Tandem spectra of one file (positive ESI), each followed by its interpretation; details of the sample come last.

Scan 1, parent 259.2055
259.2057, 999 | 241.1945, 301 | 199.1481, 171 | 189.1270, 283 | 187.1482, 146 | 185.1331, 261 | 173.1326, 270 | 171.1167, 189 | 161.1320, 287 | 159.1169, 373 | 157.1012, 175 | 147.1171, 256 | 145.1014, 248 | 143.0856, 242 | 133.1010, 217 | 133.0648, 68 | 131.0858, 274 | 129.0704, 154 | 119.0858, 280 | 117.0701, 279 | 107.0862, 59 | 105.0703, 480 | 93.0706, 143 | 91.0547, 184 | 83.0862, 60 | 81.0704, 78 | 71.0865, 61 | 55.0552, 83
The ion is C18H27O+. Likely class: Fatty Acyls. Confidence 1.00. Collision energy 27.5.
Peak formulas, by exact mass: 259.2057 C18H27O+ precursor; 241.1945 C18H25+; 199.1481 C15H19+; 189.1270 C13H17O+; 187.1482 C14H19+; 185.1331 C14H17+; 173.1326 C13H17+; 171.1167 C13H15+; 161.1320 C12H17+; 159.1169 C12H15+; 157.1012 C12H13+; 147.1171 C11H15+; 145.1014 C11H13+; 143.0856 C11H11+; 133.1010 C10H13+; 133.0648 C9H9O+; 131.0858 C10H11+; 129.0704 C10H9+; 119.0858 C9H11+; 117.0701 C9H9+; 107.0862 C8H11+; 105.0703 C8H9+; 93.0706 C7H9+; 91.0547 C7H7+; 83.0862 C6H11+; 81.0704 C6H9+; 71.0865 C5H11+; 55.0552 C4H7+

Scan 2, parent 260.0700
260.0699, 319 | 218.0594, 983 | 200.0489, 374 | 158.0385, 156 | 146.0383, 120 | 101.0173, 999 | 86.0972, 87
C9H14N3O4S+; most likely C9H13N3O4S as [M+H]+. No structure assigned. Likely class: Carboxylic acids and derivatives. Confidence 0.82. Collision energy 27.5.
Peak formulas, by exact mass: 260.0699 C9H14N3O4S+ precursor; 218.0594 C7H12N3O3S+; 200.0489 C7H10N3O2S+; 158.0385 C5H8N3OS+; 146.0383 C4H8N3OS+; 101.0173 C3H5N2S+; 86.0972 C5H12N+

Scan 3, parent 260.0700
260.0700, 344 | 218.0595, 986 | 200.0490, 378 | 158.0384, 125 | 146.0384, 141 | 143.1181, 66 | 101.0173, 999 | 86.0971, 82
C9H14N3O4S+; most likely C9H13N3O4S as [M+H]+. No structure assigned. Likely class: Carboxylic acids and derivatives. Confidence 0.82. Collision energy 27.5.
Peak formulas, by exact mass: 260.0700 C9H14N3O4S+ precursor; 218.0595 C7H12N3O3S+; 200.0490 C7H10N3O2S+; 158.0384 C5H8N3OS+; 146.0384 C4H8N3OS+; 101.0173 C3H5N2S+; 86.0971 C5H12N+

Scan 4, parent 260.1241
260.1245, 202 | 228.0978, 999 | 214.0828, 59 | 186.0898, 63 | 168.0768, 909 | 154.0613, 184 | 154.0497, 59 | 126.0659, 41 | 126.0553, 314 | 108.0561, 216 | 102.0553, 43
C10H18N3O5+; most likely C10H17N3O5 as [M+H]+. No structure assigned. Confidence 0.88. Collision energy 27.5.
Peak formulas, by exact mass: 260.1245 C10H18N3O5+ precursor; 228.0978 C9H14N3O4+; 214.0828 C8H12N3O4+; 168.0768 C7H10N3O2+; 154.0613 C6H8N3O2+; 154.0497 C7H8NO3+; 126.0659 C5H8N3O+; 126.0553 C6H8NO2+; 108.0561 C5H6N3+; 102.0553 C4H8NO2+

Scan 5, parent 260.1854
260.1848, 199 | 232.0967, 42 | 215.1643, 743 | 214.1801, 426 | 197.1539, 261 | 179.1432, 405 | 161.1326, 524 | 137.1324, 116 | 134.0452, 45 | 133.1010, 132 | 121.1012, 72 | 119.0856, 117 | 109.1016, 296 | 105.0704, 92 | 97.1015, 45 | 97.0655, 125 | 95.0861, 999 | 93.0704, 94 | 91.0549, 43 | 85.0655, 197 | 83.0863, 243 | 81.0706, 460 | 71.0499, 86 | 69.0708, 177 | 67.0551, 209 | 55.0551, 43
The ion is C13H26NO4+. Confidence 0.99. Collision energy 27.5.
Peak formulas, by exact mass: 260.1848 C13H26NO4+ precursor; 215.1643 C12H23O3+; 214.1801 C12H24NO2+; 197.1539 C12H21O2+; 179.1432 C12H19O+; 161.1326 C12H17+; 137.1324 C10H17+; 133.1010 C10H13+; 121.1012 C9H13+; 119.0856 C9H11+; 109.1016 C8H13+; 105.0704 C8H9+; 97.1015 C7H13+; 97.0655 C6H9O+; 95.0861 C7H11+; 93.0704 C7H9+; 91.0549 C7H7+; 85.0655 C5H9O+; 83.0863 C6H11+; 81.0706 C6H9+; 71.0499 C4H7O+; 69.0708 C5H9+; 67.0551 C5H7+; 55.0551 C4H7+

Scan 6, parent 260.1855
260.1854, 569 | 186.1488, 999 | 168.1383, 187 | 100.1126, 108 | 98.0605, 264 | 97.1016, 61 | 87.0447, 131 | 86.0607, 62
The ion is C13H26NO4+. Confidence 0.99. Collision energy 27.5.
Peak formulas, by exact mass: 260.1854 C13H26NO4+ precursor; 186.1488 C10H20NO2+; 168.1383 C10H18NO+; 100.1126 C6H14N+; 98.0605 C5H8NO+; 97.1016 C7H13+; 87.0447 C4H7O2+; 86.0607 C4H8NO+

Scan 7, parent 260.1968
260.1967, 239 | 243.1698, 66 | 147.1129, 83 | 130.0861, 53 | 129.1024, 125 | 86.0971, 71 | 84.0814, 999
[M+H]+, C12H25N3O3, CC(C)CC(NC(=O)C(N)CCCCN)C(=O)O, H-Lys-Leu-OH [level 2] Alternative with the same formula: Lysyl-Isoleucine (CCC(C)C(NC(=O)C(N)CCCCN)C(=O)O). (Carboxylic acids and derivatives). Collision energy 27.5.
Peak formulas, by exact mass: 260.1967 C12H26N3O3+ precursor; 243.1698 C12H23N2O3+; 147.1129 C6H15N2O2+; 130.0861 C6H12NO2+; 129.1024 C6H13N2O+; 86.0971 C5H12N+; 84.0814 C5H10N+

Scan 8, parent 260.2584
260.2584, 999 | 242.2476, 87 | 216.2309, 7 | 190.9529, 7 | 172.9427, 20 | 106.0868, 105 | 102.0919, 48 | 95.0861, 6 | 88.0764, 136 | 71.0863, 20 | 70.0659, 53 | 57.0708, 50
The ion is C15H34NO2+. Likely class: Fatty Acyls. Confidence 1.00. Collision energy 27.5.
Peak formulas, by exact mass: 260.2584 C15H34NO2+ precursor; 242.2476 C15H32NO+; 95.0861 C7H11+; 71.0863 C5H11+; 57.0708 C4H9+

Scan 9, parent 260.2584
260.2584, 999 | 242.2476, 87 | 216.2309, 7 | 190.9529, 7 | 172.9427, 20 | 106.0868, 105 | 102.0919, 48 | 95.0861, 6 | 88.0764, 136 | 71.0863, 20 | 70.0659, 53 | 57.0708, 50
The ion is C15H34NO2+. Likely class: Fatty Acyls. Confidence 1.00. Collision energy 27.5.
Peak formulas, by exact mass: 260.2584 C15H34NO2+ precursor; 242.2476 C15H32NO+; 95.0861 C7H11+; 71.0863 C5H11+; 57.0708 C4H9+

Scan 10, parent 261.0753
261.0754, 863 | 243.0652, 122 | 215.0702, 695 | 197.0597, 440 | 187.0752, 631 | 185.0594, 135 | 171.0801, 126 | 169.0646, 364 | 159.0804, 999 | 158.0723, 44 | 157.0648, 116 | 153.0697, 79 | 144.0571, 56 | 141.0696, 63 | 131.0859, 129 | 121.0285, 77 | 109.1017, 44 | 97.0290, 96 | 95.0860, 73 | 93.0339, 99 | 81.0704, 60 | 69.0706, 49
The ion is C14H13O5+. Confidence 0.99. Collision energy 27.5.
Peak formulas, by exact mass: 261.0754 C14H13O5+ precursor; 243.0652 C14H11O4+; 215.0702 C13H11O3+; 197.0597 C13H9O2+; 187.0752 C12H11O2+; 185.0594 C12H9O2+; 171.0801 C12H11O+; 169.0646 C12H9O+; 159.0804 C11H11O+; 157.0648 C11H9O+; 153.0697 C12H9+; 141.0696 C11H9+; 131.0859 C10H11+; 121.0285 C7H5O2+; 97.0290 C5H5O2+; 93.0339 C6H5O+; 81.0704 C6H9+

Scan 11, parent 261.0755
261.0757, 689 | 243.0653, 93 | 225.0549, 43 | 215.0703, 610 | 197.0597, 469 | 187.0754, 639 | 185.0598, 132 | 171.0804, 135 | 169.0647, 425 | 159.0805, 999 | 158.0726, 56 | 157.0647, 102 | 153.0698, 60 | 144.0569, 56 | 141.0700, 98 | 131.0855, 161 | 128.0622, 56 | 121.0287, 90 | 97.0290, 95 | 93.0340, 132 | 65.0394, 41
The ion is C14H13O5+. Confidence 0.99. Collision energy 27.5.
Peak formulas, by exact mass: 261.0757 C14H13O5+ precursor; 243.0653 C14H11O4+; 225.0549 C14H9O3+; 215.0703 C13H11O3+; 197.0597 C13H9O2+; 187.0754 C12H11O2+; 185.0598 C12H9O2+; 171.0804 C12H11O+; 169.0647 C12H9O+; 159.0805 C11H11O+; 157.0647 C11H9O+; 153.0698 C12H9+; 141.0700 C11H9+; 131.0855 C10H11+; 121.0287 C7H5O2+; 97.0290 C5H5O2+; 93.0340 C6H5O+; 65.0394 C5H5+

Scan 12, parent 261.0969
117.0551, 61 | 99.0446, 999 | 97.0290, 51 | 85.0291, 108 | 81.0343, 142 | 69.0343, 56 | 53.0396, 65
The ion is C11H17O7+. Confidence 1.00. Collision energy 27.5.
Peak formulas, by exact mass: 117.0551 C5H9O3+; 99.0446 C5H7O2+; 97.0290 C5H5O2+; 85.0291 C4H5O2+; 81.0343 C5H5O+; 69.0343 C4H5O+; 53.0396 C4H5+
Possible structures for C11H18O8 [M+H-H2O]+ (probability): C=C(CCO)C(=O)OCC1OC(O)C(O)C(O)C1O (0.12); C=C(C(=O)OCC1OC(O)C(O)C(O)C1O)C(C)O (0.04); not listed (0.84)

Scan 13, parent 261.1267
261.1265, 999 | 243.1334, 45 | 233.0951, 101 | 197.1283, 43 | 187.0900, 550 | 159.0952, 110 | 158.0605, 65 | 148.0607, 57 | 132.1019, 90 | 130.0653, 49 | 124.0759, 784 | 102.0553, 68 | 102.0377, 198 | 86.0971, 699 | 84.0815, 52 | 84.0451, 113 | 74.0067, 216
The ion is C11H21N2O3S+. Likely class: Carboxylic acids and derivatives. Confidence 0.95. Collision energy 27.5.
Peak formulas, by exact mass: 261.1265 C11H21N2O3S+ precursor; 233.0951 C9H17N2O3S+; 197.1283 C10H17N2O2+; 187.0900 C8H15N2OS+; 159.0952 C7H15N2S+; 132.1019 C6H14NO2+; 130.0653 C9H8N+; 124.0759 C7H10NO+; 102.0553 C4H8NO2+; 102.0377 C4H8NS+; 86.0971 C5H12N+; 84.0815 C5H10N+; 84.0451 C4H6NO+; 74.0067 C2H4NS+

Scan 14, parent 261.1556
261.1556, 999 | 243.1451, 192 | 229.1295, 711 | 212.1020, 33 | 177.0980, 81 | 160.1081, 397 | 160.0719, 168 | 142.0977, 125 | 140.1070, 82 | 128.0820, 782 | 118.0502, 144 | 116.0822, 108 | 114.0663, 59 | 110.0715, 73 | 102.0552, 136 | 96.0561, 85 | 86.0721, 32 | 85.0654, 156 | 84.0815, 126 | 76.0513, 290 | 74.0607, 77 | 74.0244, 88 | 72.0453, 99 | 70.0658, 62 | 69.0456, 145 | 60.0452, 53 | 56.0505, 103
C10H21N4O4+; most likely C10H20N4O4 as [M+H]+. No structure assigned. Confidence 0.75. Collision energy 27.5.
Peak formulas, by exact mass: 261.1556 C10H21N4O4+ precursor; 243.1451 C10H19N4O3+; 229.1295 C9H17N4O3+; 177.0980 C5H13N4O3+; 160.1081 C6H14N3O2+; 160.0719 C5H10N3O3+; 142.0977 C6H12N3O+; 140.1070 C8H14NO+; 128.0820 C5H10N3O+; 118.0502 C4H8NO3+; 116.0822 C4H10N3O+; 114.0663 C4H8N3O+; 110.0715 C5H8N3+; 102.0552 C4H8NO2+; 96.0561 C4H6N3+; 86.0721 C3H8N3+; 85.0654 C5H9O+; 84.0815 C5H10N+; 74.0607 C3H8NO+; 74.0244 C2H4NO2+; 72.0453 C3H6NO+; 70.0658 C4H8N+; 69.0456 C3H5N2+; 60.0452 C2H6NO+; 56.0505 C3H6N+

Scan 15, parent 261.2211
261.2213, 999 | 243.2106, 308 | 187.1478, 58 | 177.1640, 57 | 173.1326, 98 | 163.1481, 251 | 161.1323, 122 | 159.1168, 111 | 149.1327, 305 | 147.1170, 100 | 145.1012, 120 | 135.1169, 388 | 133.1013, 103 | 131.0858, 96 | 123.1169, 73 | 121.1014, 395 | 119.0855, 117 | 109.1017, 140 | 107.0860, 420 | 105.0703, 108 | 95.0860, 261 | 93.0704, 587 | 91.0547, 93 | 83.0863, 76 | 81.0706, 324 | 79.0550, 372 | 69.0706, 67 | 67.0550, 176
The ion is C18H29O+. Confidence 1.00. Collision energy 27.5.
Peak formulas, by exact mass: 261.2213 C18H29O+ precursor; 243.2106 C18H27+; 187.1478 C14H19+; 177.1640 C13H21+; 173.1326 C13H17+; 163.1481 C12H19+; 161.1323 C12H17+; 159.1168 C12H15+; 149.1327 C11H17+; 147.1170 C11H15+; 145.1012 C11H13+; 135.1169 C10H15+; 133.1013 C10H13+; 131.0858 C10H11+; 123.1169 C9H15+; 121.1014 C9H13+; 119.0855 C9H11+; 109.1017 C8H13+; 107.0860 C8H11+; 105.0703 C8H9+; 95.0860 C7H11+; 93.0704 C7H9+; 91.0547 C7H7+; 83.0863 C6H11+; 81.0706 C6H9+; 79.0550 C6H7+; 69.0706 C5H9+; 67.0550 C5H7+

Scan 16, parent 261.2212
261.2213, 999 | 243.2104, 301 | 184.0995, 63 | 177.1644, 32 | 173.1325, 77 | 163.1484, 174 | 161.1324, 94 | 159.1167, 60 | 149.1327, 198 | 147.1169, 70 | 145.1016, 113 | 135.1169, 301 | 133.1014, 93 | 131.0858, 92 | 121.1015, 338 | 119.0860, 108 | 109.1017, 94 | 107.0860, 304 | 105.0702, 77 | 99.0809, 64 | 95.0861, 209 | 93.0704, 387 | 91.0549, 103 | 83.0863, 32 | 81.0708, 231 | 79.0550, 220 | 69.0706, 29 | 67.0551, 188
The ion is C18H29O+. Confidence 1.00. Collision energy 27.5.
Peak formulas, by exact mass: 261.2213 C18H29O+ precursor; 243.2104 C18H27+; 177.1644 C13H21+; 173.1325 C13H17+; 163.1484 C12H19+; 161.1324 C12H17+; 159.1167 C12H15+; 149.1327 C11H17+; 147.1169 C11H15+; 145.1016 C11H13+; 135.1169 C10H15+; 133.1014 C10H13+; 131.0858 C10H11+; 121.1015 C9H13+; 119.0860 C9H11+; 109.1017 C8H13+; 107.0860 C8H11+; 105.0702 C8H9+; 99.0809 C6H11O+; 95.0861 C7H11+; 93.0704 C7H9+; 91.0549 C7H7+; 83.0863 C6H11+; 81.0708 C6H9+; 79.0550 C6H7+; 69.0706 C5H9+; 67.0551 C5H7+

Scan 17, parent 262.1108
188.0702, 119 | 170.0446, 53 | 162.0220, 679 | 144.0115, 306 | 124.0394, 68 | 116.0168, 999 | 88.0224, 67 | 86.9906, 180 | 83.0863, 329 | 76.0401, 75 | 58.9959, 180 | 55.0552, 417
The ion is C11H20NO4S+. Likely class: Carboxylic acids and derivatives. Confidence 0.96. Collision energy 27.5.
Peak formulas, by exact mass: 170.0446 C7H8NO4+; 162.0220 C5H8NO3S+; 144.0115 C5H6NO2S+; 124.0394 C6H6NO2+; 116.0168 C4H6NOS+; 88.0224 C3H6NS+; 86.9906 C3H3OS+; 83.0863 C6H11+; 76.0401 C2H6NO2+; 58.9959 C2H3S+; 55.0552 C4H7+

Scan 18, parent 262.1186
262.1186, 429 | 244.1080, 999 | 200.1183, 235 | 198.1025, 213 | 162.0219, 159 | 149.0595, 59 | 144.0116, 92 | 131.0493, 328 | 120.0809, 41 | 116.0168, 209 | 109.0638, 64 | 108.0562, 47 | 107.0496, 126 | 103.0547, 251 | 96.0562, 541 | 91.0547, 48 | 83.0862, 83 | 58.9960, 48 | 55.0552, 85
C13H16N3O3+; most likely C13H15N3O3 as [M+H]+. No structure assigned. Confidence 0.87. Collision energy 27.5.
Peak formulas, by exact mass: 262.1186 C13H16N3O3+ precursor; 244.1080 C13H14N3O2+; 200.1183 C12H14N3+; 198.1025 C12H12N3+; 149.0595 C9H9O2+; 131.0493 C9H7O+; 120.0809 C8H10N+; 108.0562 C5H6N3+; 107.0496 C7H7O+; 103.0547 C8H7+; 96.0562 C4H6N3+; 91.0547 C7H7+; 83.0862 C6H11+; 55.0552 C4H7+

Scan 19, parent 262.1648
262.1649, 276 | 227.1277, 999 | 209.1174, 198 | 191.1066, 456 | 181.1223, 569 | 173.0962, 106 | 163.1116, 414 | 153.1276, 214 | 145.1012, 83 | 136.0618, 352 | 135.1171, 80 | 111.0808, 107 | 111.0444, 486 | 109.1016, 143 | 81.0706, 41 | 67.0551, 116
C12H24NO5+; most likely C12H20O5 as [M+NH4]+. No structure assigned. Confidence 0.97. Collision energy 27.5.
Peak formulas, by exact mass: 262.1649 C12H24NO5+ precursor; 227.1277 C12H19O4+; 209.1174 C12H17O3+; 191.1066 C12H15O2+; 181.1223 C11H17O2+; 173.0962 C12H13O+; 163.1116 C11H15O+; 153.1276 C10H17O+; 145.1012 C11H13+; 135.1171 C10H15+; 111.0808 C7H11O+; 111.0444 C6H7O2+; 109.1016 C8H13+; 81.0706 C6H9+; 67.0551 C5H7+
Possible structures for C12H20O5 [M+NH4]+ (probability): 4-Oxododecanedioic acid, O=C(O)CCCCCCCC(=O)CCC(=O)O (0.30); 6-Oxododecanedioic acid, O=C(O)CCCCCC(=O)CCCCC(=O)O (0.04); not listed (0.66)

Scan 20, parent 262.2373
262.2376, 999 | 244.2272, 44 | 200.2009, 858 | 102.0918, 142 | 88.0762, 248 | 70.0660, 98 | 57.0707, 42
The ion is C14H32NO3+. Likely class: Organonitrogen compounds. Confidence 1.00. Collision energy 27.5.
Peak formulas, by exact mass: 262.2376 C14H32NO3+ precursor; 244.2272 C14H30NO2+; 200.2009 C12H26NO+; 102.0918 C5H12NO+; 88.0762 C4H10NO+; 70.0660 C4H8N+; 57.0707 C4H9+

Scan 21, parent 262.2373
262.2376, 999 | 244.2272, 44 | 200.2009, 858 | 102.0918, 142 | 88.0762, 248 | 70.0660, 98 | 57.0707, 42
The ion is C14H32NO3+. Likely class: Organonitrogen compounds. Confidence 1.00. Collision energy 27.5.
Peak formulas, by exact mass: 262.2376 C14H32NO3+ precursor; 244.2272 C14H30NO2+; 200.2009 C12H26NO+; 102.0918 C5H12NO+; 88.0762 C4H10NO+; 70.0660 C4H8N+; 57.0707 C4H9+

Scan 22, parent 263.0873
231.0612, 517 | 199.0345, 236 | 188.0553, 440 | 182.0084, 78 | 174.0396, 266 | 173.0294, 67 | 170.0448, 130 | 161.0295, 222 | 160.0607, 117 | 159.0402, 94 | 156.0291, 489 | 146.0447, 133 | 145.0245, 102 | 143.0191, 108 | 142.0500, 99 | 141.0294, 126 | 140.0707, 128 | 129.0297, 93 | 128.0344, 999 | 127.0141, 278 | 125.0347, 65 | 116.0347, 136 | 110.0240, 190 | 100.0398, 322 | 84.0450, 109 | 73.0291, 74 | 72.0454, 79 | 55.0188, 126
C9H15N2O7+; most likely C9H14N2O7 as [M+H]+. No structure assigned. Confidence 0.92. Collision energy 27.5.
Peak formulas, by exact mass: 231.0612 C8H11N2O6+; 199.0345 C7H7N2O5+; 188.0553 C7H10NO5+; 182.0084 C7H4NO5+; 174.0396 C6H8NO5+; 170.0448 C7H8NO4+; 160.0607 C6H10NO4+; 159.0402 C5H7N2O4+; 156.0291 C6H6NO4+; 146.0447 C5H8NO4+; 145.0245 C4H5N2O4+; 143.0191 C2H7O7+; 142.0500 C6H8NO3+; 141.0294 C5H5N2O3+; 140.0707 C7H10NO2+; 129.0297 C4H5N2O3+; 128.0344 C5H6NO3+; 127.0141 C4H3N2O3+; 125.0347 C5H5N2O2+; 116.0347 C4H6NO3+; 110.0240 C5H4NO2+; 100.0398 C4H6NO2+; 84.0450 C4H6NO+; 73.0291 C3H5O2+; 72.0454 C3H6NO+; 55.0188 C3H3O+

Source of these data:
Source given for the study: Astragalus membranaceus
Instrument: Q Exactive
Project: Reference metabolome of Astragalus membranaceus, several tissues, redundant spectra removed
